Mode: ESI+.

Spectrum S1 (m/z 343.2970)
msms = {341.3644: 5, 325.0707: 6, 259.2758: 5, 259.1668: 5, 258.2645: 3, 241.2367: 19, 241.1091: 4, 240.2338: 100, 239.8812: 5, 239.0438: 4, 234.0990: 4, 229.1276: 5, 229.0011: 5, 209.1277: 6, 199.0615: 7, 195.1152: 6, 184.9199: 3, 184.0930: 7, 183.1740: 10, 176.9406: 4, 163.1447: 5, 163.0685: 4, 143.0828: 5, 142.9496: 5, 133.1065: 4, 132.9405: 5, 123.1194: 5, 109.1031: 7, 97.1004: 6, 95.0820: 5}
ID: Fragment formulas: 240.2338 C15H30NO+, 183.1740 C12H23O+. Ion formula C19H39N2O3+; adduct and structure open. Likely class: Carboxylic acids and derivatives. Elutes at 25.2 min.

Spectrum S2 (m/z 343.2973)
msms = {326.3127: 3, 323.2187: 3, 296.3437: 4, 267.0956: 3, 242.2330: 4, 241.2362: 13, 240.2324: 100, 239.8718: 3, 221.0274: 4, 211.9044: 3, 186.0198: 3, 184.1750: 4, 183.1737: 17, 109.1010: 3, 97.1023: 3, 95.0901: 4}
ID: Ion formula C19H39N2O3+; adduct and structure open. Likely class: Carboxylic acids and derivatives. Elutes at 25.3 min.

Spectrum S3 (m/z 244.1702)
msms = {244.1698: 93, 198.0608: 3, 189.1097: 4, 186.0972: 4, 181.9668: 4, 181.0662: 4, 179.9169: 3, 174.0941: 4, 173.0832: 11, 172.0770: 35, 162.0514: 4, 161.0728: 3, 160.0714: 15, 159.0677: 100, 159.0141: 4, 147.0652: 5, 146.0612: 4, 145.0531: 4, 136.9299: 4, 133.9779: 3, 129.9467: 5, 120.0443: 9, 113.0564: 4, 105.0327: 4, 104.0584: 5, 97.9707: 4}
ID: Fragments: 172.0770 C11H10NO+, 120.0443 C7H6NO+. HHQ, CCCCCCCc1cc(=O)c2ccccc2[nH]1; C16H21NO, [M+H]+. No standard was run. Likely class: Quinolines and derivatives. Elutes at 26.3 min.
Candidates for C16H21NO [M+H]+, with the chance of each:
HHQ, CCCCCCCc1cc(=O)c2ccccc2[nH]1 0.95
not listed 0.05

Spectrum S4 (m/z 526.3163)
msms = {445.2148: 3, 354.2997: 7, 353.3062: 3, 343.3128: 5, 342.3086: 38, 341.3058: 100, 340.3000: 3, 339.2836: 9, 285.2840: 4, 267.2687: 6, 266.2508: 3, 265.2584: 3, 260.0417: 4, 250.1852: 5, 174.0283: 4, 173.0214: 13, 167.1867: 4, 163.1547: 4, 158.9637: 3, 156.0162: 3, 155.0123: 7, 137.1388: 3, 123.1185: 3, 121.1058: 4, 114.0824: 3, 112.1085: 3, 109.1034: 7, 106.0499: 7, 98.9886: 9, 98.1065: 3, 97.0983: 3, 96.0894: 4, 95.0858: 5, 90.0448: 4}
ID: Assigned ions: 341.3058 C21H41O3+, 173.0214 C3H10O6P+. Ion formula C24H49NO9P+; adduct and structure open. Likely class: Glycerophospholipids. Elutes at 26.3 min.

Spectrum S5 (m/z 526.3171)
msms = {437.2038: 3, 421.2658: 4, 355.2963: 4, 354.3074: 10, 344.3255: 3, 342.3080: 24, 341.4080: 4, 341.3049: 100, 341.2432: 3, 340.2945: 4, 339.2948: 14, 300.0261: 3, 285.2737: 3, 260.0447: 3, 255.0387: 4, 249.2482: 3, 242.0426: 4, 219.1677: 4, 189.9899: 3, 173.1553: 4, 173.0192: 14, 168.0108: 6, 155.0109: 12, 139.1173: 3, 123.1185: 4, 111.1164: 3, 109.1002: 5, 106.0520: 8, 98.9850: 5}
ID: Fragments: 341.3049 C21H41O3+, 155.0109 C3H8O5P+, 109.1002 C8H13+, 98.9850 H4O4P+. Ion formula C24H49NO9P+; adduct and structure open. Likely class: Glycerophospholipids. Elutes at 26.9 min.

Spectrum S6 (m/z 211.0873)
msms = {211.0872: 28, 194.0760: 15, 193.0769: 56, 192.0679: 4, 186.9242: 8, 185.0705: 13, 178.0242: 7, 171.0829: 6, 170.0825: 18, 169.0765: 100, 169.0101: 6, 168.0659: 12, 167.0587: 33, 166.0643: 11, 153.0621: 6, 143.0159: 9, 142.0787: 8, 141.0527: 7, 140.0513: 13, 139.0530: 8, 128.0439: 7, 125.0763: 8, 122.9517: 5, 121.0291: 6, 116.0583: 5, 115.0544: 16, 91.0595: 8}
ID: 1-acetyl beta carboline, CC(=O)c1nccc2c1[nH]c1ccccc12; C13H10N2O, [M+H]+. No standard was run. Elutes at 27.8 min.
Candidates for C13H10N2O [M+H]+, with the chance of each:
1-acetyl beta carboline, CC(=O)c1nccc2c1[nH]c1ccccc12 0.90
not listed 0.10

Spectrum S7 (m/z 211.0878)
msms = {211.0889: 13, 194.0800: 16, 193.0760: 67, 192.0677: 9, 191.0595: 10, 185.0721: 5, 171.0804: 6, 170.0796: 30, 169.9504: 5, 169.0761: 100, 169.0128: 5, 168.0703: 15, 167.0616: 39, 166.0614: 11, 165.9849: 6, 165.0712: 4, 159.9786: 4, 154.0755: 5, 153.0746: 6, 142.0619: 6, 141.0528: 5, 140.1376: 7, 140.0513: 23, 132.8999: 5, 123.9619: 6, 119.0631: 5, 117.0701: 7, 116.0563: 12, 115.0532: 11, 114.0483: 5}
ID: 1-acetyl beta carboline, CC(=O)c1nccc2c1[nH]c1ccccc12; C13H10N2O, [M+H]+. No standard was run. Likely class: Harmala alkaloids. Elutes at 27.9 min.
Candidates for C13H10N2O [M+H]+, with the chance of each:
1-acetyl beta carboline, CC(=O)c1nccc2c1[nH]c1ccccc12 0.91
not listed 0.09

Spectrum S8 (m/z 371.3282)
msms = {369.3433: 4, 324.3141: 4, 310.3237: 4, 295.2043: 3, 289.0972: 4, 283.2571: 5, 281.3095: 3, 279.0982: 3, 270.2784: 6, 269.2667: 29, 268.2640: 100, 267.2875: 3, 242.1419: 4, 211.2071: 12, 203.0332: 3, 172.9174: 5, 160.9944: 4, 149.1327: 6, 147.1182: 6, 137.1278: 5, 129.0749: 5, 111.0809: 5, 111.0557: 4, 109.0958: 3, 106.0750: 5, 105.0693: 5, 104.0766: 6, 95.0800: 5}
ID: Fragments: 268.2640 C17H34NO+, 211.2071 C14H27O+. Ion formula C21H43N2O3+; adduct and structure open. Elutes at 28.0 min.

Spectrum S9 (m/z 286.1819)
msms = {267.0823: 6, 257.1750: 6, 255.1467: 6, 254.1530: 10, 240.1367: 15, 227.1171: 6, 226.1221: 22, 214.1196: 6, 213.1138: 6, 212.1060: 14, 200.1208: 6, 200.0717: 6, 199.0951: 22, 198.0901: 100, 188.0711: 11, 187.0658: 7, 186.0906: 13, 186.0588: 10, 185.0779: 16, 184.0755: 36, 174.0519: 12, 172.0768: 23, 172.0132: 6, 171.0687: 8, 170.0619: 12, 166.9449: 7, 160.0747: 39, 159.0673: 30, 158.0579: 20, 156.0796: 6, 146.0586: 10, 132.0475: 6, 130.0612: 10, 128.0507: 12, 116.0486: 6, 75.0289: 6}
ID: [M+H]+ of C18H23NO2; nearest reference c1cccc2c(O)c(C)c(CC=CCCCCC)[n+]([O-])c12, or a close isomer. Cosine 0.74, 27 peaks. Elutes at 28.4 min.

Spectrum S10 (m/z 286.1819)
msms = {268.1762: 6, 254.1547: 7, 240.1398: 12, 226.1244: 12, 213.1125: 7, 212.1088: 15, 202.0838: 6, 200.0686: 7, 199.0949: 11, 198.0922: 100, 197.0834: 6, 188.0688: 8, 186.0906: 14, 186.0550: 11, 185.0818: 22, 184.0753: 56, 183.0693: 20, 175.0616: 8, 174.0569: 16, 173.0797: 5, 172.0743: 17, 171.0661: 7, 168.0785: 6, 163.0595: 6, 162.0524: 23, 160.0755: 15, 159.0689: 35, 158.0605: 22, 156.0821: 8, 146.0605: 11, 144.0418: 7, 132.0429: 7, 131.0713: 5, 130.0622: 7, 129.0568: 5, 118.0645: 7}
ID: [M+H]+ of C18H23NO2; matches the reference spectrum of CCCCCC=CCc1c(C)c(O)c2ccccc2[n+]1[O-]. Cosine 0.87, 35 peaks. Elutes at 28.4 min.

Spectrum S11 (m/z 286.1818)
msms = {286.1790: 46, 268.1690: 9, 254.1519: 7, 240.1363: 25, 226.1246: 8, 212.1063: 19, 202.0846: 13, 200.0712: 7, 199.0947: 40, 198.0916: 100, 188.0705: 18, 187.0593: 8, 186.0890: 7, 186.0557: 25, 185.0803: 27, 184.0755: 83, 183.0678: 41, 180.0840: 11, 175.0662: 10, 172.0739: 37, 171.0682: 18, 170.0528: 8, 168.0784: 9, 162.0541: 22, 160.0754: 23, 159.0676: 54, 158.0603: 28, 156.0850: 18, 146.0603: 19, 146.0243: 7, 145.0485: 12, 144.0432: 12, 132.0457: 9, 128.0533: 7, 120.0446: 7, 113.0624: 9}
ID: [M+H]+ of C18H23NO2; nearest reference CCCCCC=CCc1c(C)c(O)c2ccccc2[n+]1[O-], or a close isomer. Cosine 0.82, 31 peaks. Elutes at 28.5 min.

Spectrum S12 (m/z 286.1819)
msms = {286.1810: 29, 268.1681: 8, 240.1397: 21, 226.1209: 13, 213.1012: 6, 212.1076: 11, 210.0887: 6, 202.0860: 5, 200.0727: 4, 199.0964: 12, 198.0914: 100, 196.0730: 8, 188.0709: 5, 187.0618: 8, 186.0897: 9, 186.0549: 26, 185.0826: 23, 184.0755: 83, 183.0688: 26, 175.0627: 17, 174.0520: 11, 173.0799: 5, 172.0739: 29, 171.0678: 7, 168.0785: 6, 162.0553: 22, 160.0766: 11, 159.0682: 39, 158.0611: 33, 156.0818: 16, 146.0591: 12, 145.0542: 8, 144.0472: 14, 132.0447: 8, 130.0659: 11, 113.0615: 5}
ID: [M+H]+ of C18H23NO2; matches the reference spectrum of [n+]1([O-])c(CC=CCCCCC)c(C)c(O)c2ccccc21. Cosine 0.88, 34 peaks. Elutes at 28.5 min.

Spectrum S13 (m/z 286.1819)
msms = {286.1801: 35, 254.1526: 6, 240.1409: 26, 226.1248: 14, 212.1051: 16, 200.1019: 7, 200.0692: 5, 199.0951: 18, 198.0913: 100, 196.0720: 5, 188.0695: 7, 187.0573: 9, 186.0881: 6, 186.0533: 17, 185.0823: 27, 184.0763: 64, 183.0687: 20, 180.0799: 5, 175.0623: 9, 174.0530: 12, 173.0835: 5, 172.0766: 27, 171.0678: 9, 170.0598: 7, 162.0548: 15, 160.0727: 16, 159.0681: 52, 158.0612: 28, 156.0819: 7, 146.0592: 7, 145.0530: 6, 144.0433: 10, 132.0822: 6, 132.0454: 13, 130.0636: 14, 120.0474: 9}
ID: C18H23NO2, [M+H]+, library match (level 2). SMILES CCCCCC=CCc1c(C)c(O)c2ccccc2[n+]1[O-]. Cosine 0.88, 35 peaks. Elutes at 28.5 min.

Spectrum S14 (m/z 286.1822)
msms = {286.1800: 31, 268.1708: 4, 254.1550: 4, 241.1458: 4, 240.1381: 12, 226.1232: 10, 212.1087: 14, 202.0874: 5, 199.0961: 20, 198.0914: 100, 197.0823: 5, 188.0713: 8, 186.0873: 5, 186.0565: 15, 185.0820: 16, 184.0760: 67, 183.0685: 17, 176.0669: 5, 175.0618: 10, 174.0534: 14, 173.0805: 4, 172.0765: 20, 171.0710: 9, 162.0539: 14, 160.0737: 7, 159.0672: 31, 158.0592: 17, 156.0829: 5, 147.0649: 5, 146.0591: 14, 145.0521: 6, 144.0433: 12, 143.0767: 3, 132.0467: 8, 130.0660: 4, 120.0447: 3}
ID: [M+H]+ of C18H23NO2; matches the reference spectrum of CCCCCC=CCc1c(C)c(O)c2ccccc2[n+]1[O-]. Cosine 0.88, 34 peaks. Elutes at 28.5 min.

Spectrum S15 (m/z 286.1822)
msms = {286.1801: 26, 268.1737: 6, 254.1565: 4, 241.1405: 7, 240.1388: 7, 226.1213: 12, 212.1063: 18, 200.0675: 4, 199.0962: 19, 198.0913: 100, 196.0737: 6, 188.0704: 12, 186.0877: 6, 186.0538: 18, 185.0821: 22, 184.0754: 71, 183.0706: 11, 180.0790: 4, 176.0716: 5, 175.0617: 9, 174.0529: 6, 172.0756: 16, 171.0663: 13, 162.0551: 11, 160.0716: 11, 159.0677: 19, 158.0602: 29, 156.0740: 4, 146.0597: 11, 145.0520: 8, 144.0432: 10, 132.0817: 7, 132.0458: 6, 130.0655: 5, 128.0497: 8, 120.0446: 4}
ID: Main product ions: 198.0913 C13H12NO+, 184.0754 C12H10NO+. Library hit: CCCCCC=CCc1c(C)c(O)c2ccccc2[n+]1[O-]; C18H23NO2; [M+H]+. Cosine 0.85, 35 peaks. Elutes at 28.6 min.

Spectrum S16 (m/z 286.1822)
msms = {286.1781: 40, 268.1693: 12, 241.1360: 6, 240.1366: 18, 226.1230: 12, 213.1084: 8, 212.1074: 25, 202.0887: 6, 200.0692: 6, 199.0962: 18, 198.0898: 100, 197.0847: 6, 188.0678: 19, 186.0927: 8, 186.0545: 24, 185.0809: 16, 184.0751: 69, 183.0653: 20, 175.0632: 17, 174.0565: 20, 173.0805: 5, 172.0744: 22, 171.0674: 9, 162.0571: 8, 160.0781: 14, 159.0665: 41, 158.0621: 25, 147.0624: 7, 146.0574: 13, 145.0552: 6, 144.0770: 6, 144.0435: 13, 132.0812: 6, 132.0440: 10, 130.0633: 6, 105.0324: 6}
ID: Peaks explained: 212.1074 C14H14NO+, 198.0898 C13H12NO+, 184.0751 C12H10NO+. [M+H]+ of C18H23NO2; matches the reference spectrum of CCCCCC=CCc1c(C)c(O)c2ccccc2[n+]1[O-]. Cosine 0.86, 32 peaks. Elutes at 28.6 min.

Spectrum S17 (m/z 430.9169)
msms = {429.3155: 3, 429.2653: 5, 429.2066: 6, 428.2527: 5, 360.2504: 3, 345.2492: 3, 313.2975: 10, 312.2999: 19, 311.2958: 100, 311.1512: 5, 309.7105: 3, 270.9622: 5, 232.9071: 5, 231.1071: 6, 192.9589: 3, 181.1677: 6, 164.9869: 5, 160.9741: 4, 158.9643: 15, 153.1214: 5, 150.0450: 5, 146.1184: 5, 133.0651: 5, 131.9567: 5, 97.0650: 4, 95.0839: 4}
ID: No annotation. Elutes at 28.9 min.

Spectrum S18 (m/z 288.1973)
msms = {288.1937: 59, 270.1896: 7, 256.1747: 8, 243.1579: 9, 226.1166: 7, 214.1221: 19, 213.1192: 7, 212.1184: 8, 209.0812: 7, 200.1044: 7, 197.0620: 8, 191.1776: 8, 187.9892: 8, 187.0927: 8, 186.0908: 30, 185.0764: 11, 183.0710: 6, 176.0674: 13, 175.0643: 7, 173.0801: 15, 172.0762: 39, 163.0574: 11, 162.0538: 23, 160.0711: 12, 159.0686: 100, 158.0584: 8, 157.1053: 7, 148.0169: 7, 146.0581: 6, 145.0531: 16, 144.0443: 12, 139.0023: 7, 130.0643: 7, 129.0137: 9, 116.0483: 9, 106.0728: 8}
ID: Fragments: 186.0908 C12H12NO+, 172.0762 C11H10NO+. Ion formula C18H26NO2+; adduct and structure open. Elutes at 29.7 min.

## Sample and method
Organism: Pseudomonas aeruginosa
Instrument: maXis
Preparation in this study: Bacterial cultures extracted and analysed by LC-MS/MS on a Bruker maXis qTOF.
Sample metadata: strain: PAO1 phzF2 transposon mutant; genotype: phzF2 transposon insertion mutant
Dataset: Paeruginosa PAO1 - PhzF2 metabolomics
MassIVE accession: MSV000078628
